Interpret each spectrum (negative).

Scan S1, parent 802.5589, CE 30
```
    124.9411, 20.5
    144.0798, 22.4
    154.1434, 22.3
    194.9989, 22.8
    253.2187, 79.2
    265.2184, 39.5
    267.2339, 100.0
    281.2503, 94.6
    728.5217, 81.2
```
[M+CH3COO]- of PC 16:1_17:1, C41H78NO8P (rule-based lipid annotation). Chain lengths come from the fragments; sn-positions and double-bond positions are open. It comes off at 10.5 min.
Peak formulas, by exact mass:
- m/z 728.5217 C40H75NO8P- (C3H6O2 lost)

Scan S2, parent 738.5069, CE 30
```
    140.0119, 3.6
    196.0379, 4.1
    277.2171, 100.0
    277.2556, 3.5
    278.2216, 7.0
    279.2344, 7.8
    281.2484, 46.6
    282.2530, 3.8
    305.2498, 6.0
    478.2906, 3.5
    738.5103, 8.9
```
PE 18:1_18:3, C41H74NO8P, [M-H]-; phosphatidylethanolamine by its class-specific fragments. It comes off at 10.5 min.
Peak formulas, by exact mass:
- m/z 738.5103 C41H73NO8P- precursor
- m/z 281.2484 C18H33O2-
- m/z 277.2171 C18H29O2-
- m/z 196.0379 C5H11NO5P-

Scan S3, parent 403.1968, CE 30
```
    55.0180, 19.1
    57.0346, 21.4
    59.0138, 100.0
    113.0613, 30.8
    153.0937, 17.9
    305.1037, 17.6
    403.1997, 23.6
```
Ion formula C19H31O9-; adduct and structure open. Confidence 0.97. It comes off at 10.5 min.
Peak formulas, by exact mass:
- m/z 403.1997 C19H31O9- precursor
- m/z 305.1037 C16H17O6- (C3H14O3 lost)
- m/z 113.0613 C6H9O2-
- m/z 59.0138 C2H3O2-
- m/z 57.0346 C3H5O-
- m/z 55.0180 C3H3O-

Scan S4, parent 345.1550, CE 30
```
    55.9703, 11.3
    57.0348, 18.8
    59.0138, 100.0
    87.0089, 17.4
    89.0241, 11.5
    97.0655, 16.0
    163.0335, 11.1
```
Best ion formula, uncertain: C16H25O8-. Confidence 0.81. It comes off at 10.5 min.
Peak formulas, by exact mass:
- m/z 97.0655 C6H9O-
- m/z 89.0241 C3H5O3-
- m/z 87.0089 C3H3O3-
- m/z 59.0138 C2H3O2-
- m/z 57.0348 C3H5O-

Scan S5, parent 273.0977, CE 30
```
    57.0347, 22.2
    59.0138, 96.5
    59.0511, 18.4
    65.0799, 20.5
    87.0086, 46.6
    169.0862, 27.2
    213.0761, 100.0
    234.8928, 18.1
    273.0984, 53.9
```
Ion formula C12H17O7-; adduct and structure open. Confidence 0.99. It comes off at 10.5 min.
Peak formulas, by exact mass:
- m/z 273.0984 C12H17O7- precursor
- m/z 213.0761 C10H13O5- (C2H4O2 lost)
- m/z 169.0862 C9H13O3- (C3H4O4 lost)
- m/z 87.0086 C3H3O3- (C9H14O4 lost)
- m/z 59.0511 C3H7O-
- m/z 59.0138 C2H3O2-
- m/z 57.0347 C3H5O-

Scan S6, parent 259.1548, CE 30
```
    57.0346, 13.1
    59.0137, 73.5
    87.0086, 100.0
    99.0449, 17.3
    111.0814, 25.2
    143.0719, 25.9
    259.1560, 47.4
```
Ion formula C13H23O5-; adduct and structure open. Confidence 1.00. It comes off at 10.5 min.
Peak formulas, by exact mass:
- m/z 259.1560 C13H23O5- precursor
- m/z 143.0719 C7H11O3- (C6H12O2 lost)
- m/z 111.0814 C7H11O- (C6H12O4 lost)
- m/z 99.0449 C5H7O2- (C8H16O3 lost)
- m/z 87.0086 C3H3O3- (C10H20O2 lost)
- m/z 59.0137 C2H3O2-
- m/z 57.0346 C3H5O-

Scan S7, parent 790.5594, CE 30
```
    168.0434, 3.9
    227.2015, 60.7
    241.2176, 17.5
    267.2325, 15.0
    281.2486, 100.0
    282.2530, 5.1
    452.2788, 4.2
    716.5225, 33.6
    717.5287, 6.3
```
Head-group and chain ions give phosphatidylcholine: PC 14:0_18:1, C40H78NO8P, [M+CH3COO]-. It comes off at 10.5 min.
Peak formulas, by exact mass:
- m/z 716.5225 C39H75NO8P- (C3H6O2 lost)
- m/z 452.2788 C21H43NO7P-
- m/z 281.2486 C18H33O2-
- m/z 267.2325 C17H31O2-
- m/z 241.2176 C15H29O2-
- m/z 227.2015 C14H27O2-

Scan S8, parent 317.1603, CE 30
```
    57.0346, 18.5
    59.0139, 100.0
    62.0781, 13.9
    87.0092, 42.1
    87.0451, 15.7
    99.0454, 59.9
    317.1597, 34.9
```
Ion formula C15H25O7-; adduct and structure open. Confidence 0.92. It comes off at 10.5 min.
Peak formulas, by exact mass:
- m/z 317.1597 C15H25O7- precursor
- m/z 99.0454 C5H7O2-
- m/z 87.0451 C4H7O2-
- m/z 87.0092 C3H3O3-
- m/z 59.0139 C2H3O2-
- m/z 57.0346 C3H5O-

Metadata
Organism: Caenorhabditis elegans
MS platform: Thermo Orbitrap ID-X Tribrid
Study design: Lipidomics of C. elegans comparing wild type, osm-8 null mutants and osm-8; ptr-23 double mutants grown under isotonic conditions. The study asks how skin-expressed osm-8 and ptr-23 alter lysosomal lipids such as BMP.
Material: whole worms (day 1 adults)
Medium: NGM plates with OP50, 51 mM NaCl
Time: day 1 adult
Method: negative mode lipidomics, C18
Genotype: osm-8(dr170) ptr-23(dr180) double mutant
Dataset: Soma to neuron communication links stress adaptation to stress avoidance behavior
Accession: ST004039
